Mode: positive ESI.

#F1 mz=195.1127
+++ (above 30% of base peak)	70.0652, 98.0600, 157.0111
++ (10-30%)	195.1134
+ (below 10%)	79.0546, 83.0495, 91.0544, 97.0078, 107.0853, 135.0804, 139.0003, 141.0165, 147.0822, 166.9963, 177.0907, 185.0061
The ion is C10H15N2O2+. tR 35 s.
Assigned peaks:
70.0652: C4H8N+
79.0546: C6H7+
83.0495: C5H7O+
91.0544: C7H7+
98.0600: C5H8NO+ (C5H7NO lost)
107.0853: C8H11+ (C2H4N2O2 lost)
135.0804: C9H11O+ (CH4N2O lost)
195.1134: C10H15N2O2+ (precursor)

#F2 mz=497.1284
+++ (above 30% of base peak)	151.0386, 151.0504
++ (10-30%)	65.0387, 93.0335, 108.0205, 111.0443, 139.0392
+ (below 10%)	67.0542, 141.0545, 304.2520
Likely formula C22H24O13 ([M+H]+, ion C22H25O13+). tR 113 s.
Assigned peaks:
65.0387: C5H5+
67.0542: C5H7+
93.0335: C6H5O+
108.0205: C6H4O2+•
111.0443: C6H7O2+
139.0392: C7H7O3+
141.0545: C7H9O3+
151.0386: C8H7O3+

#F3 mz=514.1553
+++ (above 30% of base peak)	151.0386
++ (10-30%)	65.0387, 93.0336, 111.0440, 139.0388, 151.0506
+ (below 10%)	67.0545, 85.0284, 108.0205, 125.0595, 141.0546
Likely formula C22H24O13 ([M+NH4]+, ion C22H28NO13+). tR 114 s.
Assigned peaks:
65.0387: C5H5+
67.0545: C5H7+
85.0284: C4H5O2+
93.0336: C6H5O+
111.0440: C6H7O2+
125.0595: C7H9O2+
139.0388: C7H7O3+
141.0546: C7H9O3+
151.0386: C8H7O3+
Candidates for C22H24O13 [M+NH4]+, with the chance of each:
13% COc1cc(C(=O)Oc2cc(OC3OC(CO)C(O)C(O)C3O)cc(O)c2CC(=O)O)ccc1O
87% none of these

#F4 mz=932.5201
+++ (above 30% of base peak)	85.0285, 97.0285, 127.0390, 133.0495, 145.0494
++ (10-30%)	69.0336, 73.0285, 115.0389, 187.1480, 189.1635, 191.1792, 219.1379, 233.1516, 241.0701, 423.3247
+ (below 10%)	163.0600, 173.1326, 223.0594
Likely formula C46H74O18 ([M+NH4]+, ion C46H78NO18+). Class: Prenol lipids. tR 223 s.
Assigned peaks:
69.0336: C4H5O+
73.0285: C3H5O2+
85.0285: C4H5O2+
97.0285: C5H5O2+
115.0389: C5H7O3+
127.0390: C6H7O3+
133.0495: C5H9O4+
145.0494: C6H9O4+
163.0600: C6H11O5+
173.1326: C13H17+
187.1480: C14H19+
189.1635: C14H21+
191.1792: C14H23+
219.1379: C14H19O2+
223.0594: C11H11O5+
241.0701: C11H13O6+
423.3247: C29H43O2+

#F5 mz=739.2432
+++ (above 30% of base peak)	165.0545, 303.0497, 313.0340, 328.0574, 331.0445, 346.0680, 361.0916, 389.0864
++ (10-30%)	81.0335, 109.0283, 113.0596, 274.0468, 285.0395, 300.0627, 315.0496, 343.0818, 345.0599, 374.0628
The ion is C34H43O18+. tR 299 s.
Assigned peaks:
81.0335: C5H5O+
109.0283: C6H5O2+
113.0596: C6H9O2+
165.0545: C9H9O3+
274.0468: C14H10O6+•
285.0395: C15H9O6+
300.0627: C16H12O6+•
303.0497: C15H11O7+
313.0340: C16H9O7+
315.0496: C16H11O7+
328.0574: C17H12O7+•
331.0445: C16H11O8+
343.0818: C18H15O7+
345.0599: C17H13O8+
346.0680: C17H14O8+•
361.0916: C18H17O8+
374.0628: C18H14O9+•
389.0864: C19H17O9+

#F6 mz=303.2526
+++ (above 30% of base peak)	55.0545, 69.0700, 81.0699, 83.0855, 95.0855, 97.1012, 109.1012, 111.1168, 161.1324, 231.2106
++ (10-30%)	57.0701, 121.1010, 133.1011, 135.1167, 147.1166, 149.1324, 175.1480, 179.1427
Likely formula C17H34O4 ([M+H]+, ion C17H35O4+). tR 311 s.
Assigned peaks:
55.0545: C4H7+
57.0701: C4H9+
69.0700: C5H9+
81.0699: C6H9+
83.0855: C6H11+
95.0855: C7H11+
97.1012: C7H13+
109.1012: C8H13+
111.1168: C8H15+
121.1010: C9H13+
133.1011: C10H13+
135.1167: C10H15+
147.1166: C11H15+
149.1324: C11H17+
161.1324: C12H17+
231.2106: C17H27+ (H8O4 lost)

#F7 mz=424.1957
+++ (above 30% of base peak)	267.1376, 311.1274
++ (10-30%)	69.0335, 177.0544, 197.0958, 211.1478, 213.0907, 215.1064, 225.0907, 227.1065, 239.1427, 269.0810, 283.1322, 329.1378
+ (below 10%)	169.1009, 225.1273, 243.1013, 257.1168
Likely formula C21H26O8 ([M+NH4]+, ion C21H30NO8+). tR 325 s.
Assigned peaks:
69.0335: C4H5O+
169.1009: C13H13+
177.0544: C10H9O3+
197.0958: C14H13O+
211.1478: C16H19+
213.0907: C14H13O2+
215.1064: C14H15O2+
225.0907: C15H13O2+
225.1273: C16H17O+
227.1065: C15H15O2+
239.1427: C17H19O+
243.1013: C15H15O3+
257.1168: C16H17O3+
267.1376: C18H19O2+
283.1322: C18H19O3+
311.1274: C19H19O4+
329.1378: C19H21O5+ (C2H9NO3 lost)

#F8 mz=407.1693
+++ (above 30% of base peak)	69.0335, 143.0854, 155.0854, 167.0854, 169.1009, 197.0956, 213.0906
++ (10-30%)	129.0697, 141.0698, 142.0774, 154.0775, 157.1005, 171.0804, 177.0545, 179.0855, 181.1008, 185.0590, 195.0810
Likely formula C21H26O8 ([M+H]+, ion C21H27O8+). tR 326 s.
Assigned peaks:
69.0335: C4H5O+
129.0697: C10H9+
141.0698: C11H9+
142.0774: C11H10+•
143.0854: C11H11+
154.0775: C12H10+•
155.0854: C12H11+
157.1005: C12H13+
167.0854: C13H11+
169.1009: C13H13+
171.0804: C12H11O+
177.0545: C10H9O3+
179.0855: C14H11+
181.1008: C14H13+
185.0590: C12H9O2+
195.0810: C14H11O+
197.0956: C14H13O+
213.0906: C14H13O2+

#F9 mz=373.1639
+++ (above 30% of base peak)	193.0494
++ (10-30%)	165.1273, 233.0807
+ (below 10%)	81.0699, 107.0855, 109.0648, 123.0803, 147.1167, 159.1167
The ion is C21H25O6+. tR 339 s.
Assigned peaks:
81.0699: C6H9+
107.0855: C8H11+
109.0648: C7H9O+
123.0803: C8H11O+
147.1167: C11H15+
159.1167: C12H15+
165.1273: C11H17O+
193.0494: C10H9O4+
233.0807: C13H13O4+

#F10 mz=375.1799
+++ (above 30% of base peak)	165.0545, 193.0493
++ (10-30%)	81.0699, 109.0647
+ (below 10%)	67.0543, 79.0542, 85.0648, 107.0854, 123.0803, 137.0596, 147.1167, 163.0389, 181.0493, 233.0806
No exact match. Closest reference: 6-O-Desmethyl-mycophenolic acid, CC(=CCc1c(O)c(C)c2c(c1O)C(=O)OC2)CCC(=O)O ([M+H]+ 307.1176), shifted by +68.0626 (+C5H8). That gives C21H26O6 ([M+H]+). The link is tentative. tR 340 s.
Assigned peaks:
67.0543: C5H7+
79.0542: C6H7+
81.0699: C6H9+
109.0647: C7H9O+
123.0803: C8H11O+
137.0596: C8H9O2+
147.1167: C11H15+
163.0389: C9H7O3+
165.0545: C9H9O3+
181.0493: C9H9O4+
193.0493: C10H9O4+

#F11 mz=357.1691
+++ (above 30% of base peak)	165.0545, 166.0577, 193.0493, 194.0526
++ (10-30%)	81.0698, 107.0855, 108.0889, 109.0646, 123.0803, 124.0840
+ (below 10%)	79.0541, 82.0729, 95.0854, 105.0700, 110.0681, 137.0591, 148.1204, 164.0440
The ion is C21H25O5+. Another ion of the same compound would help confirm this. tR 344 s.
Assigned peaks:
79.0541: C6H7+
81.0698: C6H9+
95.0854: C7H11+
105.0700: C8H9+
107.0855: C8H11+
109.0646: C7H9O+
123.0803: C8H11O+
137.0591: C8H9O2+
165.0545: C9H9O3+
193.0493: C10H9O4+

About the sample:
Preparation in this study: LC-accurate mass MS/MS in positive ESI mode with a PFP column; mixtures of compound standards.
Sample metadata: method: positive ESI, PFP column; material: mixture of reference compounds (metabolites and exposome chemicals); run type: standard
Title: 2022 CASMI Contest - Raw Data
Keywords: CASMI Metabolomics
Repository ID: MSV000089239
